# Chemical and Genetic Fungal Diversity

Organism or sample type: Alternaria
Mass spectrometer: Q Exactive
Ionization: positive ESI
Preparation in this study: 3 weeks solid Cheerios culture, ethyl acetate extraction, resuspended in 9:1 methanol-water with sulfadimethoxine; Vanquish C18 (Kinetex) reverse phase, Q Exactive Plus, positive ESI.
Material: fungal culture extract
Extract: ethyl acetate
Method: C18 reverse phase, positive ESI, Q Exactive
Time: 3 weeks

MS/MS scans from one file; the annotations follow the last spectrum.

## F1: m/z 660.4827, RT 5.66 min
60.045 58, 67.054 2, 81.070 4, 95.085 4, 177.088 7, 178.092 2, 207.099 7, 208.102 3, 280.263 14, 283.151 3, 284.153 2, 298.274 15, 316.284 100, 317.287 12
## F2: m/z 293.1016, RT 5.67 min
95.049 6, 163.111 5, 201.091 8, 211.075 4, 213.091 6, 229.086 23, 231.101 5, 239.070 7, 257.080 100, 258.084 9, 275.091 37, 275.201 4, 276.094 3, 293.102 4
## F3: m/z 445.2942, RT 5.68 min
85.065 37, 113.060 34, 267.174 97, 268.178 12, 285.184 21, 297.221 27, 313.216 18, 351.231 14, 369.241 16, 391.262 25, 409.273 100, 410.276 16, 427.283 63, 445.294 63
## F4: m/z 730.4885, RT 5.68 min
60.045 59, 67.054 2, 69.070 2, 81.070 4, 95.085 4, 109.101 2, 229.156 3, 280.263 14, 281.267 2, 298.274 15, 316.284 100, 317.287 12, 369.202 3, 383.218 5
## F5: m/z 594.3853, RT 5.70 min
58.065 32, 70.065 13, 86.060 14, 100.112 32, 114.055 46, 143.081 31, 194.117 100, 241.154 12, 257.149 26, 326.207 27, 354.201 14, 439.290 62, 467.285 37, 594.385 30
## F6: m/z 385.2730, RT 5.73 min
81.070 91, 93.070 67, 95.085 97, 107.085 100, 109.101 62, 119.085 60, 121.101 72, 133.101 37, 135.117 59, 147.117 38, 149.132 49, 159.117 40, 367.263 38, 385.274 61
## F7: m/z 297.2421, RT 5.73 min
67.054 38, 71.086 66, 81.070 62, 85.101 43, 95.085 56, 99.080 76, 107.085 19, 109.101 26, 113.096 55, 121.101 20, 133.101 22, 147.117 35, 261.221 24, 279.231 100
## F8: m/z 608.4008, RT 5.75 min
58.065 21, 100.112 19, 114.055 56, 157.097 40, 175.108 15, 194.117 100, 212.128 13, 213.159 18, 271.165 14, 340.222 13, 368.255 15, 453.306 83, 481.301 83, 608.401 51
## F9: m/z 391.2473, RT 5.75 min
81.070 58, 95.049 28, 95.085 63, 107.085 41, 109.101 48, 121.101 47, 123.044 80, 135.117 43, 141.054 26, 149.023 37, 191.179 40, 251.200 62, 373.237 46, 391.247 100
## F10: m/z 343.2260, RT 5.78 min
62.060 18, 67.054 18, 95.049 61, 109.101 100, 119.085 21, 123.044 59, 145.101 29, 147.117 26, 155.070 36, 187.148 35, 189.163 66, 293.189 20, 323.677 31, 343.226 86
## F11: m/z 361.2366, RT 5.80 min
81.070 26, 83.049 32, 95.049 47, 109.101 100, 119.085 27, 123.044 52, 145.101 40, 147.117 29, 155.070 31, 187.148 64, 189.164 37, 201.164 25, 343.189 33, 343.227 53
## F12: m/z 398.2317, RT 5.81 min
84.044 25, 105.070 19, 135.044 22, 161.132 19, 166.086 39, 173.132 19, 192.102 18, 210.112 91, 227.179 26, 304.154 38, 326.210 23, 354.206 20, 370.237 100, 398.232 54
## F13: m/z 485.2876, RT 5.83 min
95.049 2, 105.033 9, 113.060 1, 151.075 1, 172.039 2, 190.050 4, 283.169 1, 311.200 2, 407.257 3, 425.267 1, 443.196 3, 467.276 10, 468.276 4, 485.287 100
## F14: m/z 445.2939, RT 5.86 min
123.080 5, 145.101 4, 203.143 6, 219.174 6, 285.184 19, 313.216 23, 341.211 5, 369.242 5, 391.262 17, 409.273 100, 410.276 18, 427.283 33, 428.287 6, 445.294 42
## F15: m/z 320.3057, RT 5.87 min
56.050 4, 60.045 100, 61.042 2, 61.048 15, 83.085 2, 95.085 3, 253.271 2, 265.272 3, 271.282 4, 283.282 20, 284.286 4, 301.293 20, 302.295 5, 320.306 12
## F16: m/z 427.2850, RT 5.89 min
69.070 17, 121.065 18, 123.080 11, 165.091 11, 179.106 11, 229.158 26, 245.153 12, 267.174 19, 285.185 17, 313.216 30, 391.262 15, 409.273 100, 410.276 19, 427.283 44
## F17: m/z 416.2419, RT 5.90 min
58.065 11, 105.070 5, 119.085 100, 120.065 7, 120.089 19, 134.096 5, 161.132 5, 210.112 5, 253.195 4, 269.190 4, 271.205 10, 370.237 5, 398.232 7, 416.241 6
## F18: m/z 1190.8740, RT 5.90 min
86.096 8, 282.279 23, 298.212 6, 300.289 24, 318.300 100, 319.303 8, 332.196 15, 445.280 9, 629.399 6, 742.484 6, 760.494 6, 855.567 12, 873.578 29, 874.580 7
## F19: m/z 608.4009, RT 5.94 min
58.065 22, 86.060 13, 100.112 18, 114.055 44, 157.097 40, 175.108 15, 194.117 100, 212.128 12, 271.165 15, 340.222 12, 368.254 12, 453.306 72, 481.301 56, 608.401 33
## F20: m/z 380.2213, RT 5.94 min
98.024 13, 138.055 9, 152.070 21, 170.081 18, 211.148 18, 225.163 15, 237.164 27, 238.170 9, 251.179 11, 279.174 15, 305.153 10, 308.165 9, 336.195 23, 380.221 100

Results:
F1 (660.4827): No annotation.
F2 (293.1016): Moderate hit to Altenuene, COc1cc(O)c2c(c1)C1=CC(O)C(O)CC1(C)OC2=O; C15H16O6 as [M+H]+. The formula is firmer than the structure. (Organoheterocyclic compounds / Benzopyrans)
F3 (445.2942): Ion formula C27H41O5+; adduct and structure open.
F4 (730.4885): No confident match or formula.
F5 (594.3853): Fragment formulas: 467.285 C23H39N4O6+, 439.290 C22H39N4O5+, 194.117 C11H16NO2+, 114.055 C5H8NO2+, 100.112 C6H14N+, 58.065 C3H8N+. Level 3: related to the [M+H]+ ion of cyclo[N(Me)Ala-bAla-D-OLeu-Pro-Ile-N(Me)Ile], CCC(C)C1NC(=O)C2CCCN2C(=O)C(CC(C)C)OC(=O)CCNC(=O)C(C)N(C)C(=O)C(C(C)CC)N(C)C1=O, with -CH2 (-14.0157 Da). Formula C30H51N5O7, [M+H]+. The formula is firmer than the structure.
F6 (385.2730): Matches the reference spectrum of terpestacin. Formula C25H38O4, ion [M+H-H2O]+, structure CC1=CCC2(C)C(=O)C(O)=C(C(C)CO)C2CC=C(C)C(O)CCC(C)=CCC1. (Organooxygen compounds)
F7 (297.2421): Fragment formulas: 279.231 C18H31O2+, 99.080 C6H11O+. Ion formula C18H33O3+; adduct and structure open.
F8 (608.4008): Assigned ions: 481.301 C24H41N4O6+, 453.306 C23H41N4O5+, 194.117 C11H16NO2+. Ion C31H54N5O7+, likely [M+H]+ of C31H53N5O7; structure open. Class: Peptidomimetics.
Ranked candidates for C31H53N5O7 [M+H]+: CCC(C)C1NC(=O)C2CCCN2C(=O)C(C(C)CC)OC(=O)CCNC(=O)C(C)N(C)C(=O)C(C(C)CC)N(C)C1=O 7% | CCC(C)C1N=C(O)C2CCCN2C(=O)C(CC(C)C)OC(=O)CCN=C(O)C(C)N(C)C(=O)C(C(C)CC)N(C)C1=O 6% | not listed 87%
F9 (391.2473): Ion formula C23H35O5+; adduct and structure open. Class: Prenol lipids.
F10 (343.2260): Assigned ions: 189.163 C14H21+, 123.044 C7H7O2+, 109.101 C8H13+, 95.049 C6H7O+. Ion formula C22H31O3+; adduct and structure open. Class: Prenol lipids.
F11 (361.2366): Ion formula C22H33O4+; adduct and structure open. Class: Prenol lipids.
F12 (398.2317): Ion C24H32NO4+, likely [M+H]+ of C24H31NO4; structure open.
Ranked candidates for C24H31NO4 [M+H]+: Altercrasin E, CC=CC1C=C2C=CC3CC(C)CCC3C2(C)C(=O)C12C(=O)NC(C(C)O)C2=O 10% | CC=CC=CC1C=CC2CC(C)C=CC2C1(C)C(O)=C1C(=O)NC(C(C)O)C1=O (in silico) 10% | not listed 80%
F13 (485.2876): Peaks explained: 467.276 C27H40NaO5+, 105.033 C7H5O+. Ion C27H42NaO6+, likely [M+Na]+ of C27H42O6; structure open. Class: Steroids and steroid derivatives.
F14 (445.2939): Ion formula C27H41O5+; adduct and structure open.
F15 (320.3057): No annotation.
F16 (427.2850): Peaks explained: 409.273 C27H37O3+, 313.216 C21H29O2+, 267.174 C19H23O+, 229.158 C16H21O+, 121.065 C8H9O+, 69.070 C5H9+. Ion formula C27H39O4+; adduct and structure open.
F17 (416.2419): Ion C24H34NO5+, likely [M+H]+ of C24H33NO5; structure open.
F18 (1190.8740): Not annotated.
F19 (608.4009): Ion formula C31H54N5O7+; adduct and structure open. Class: Peptidomimetics.
F20 (380.2213): Ion formula C24H30NO3+; adduct and structure open.
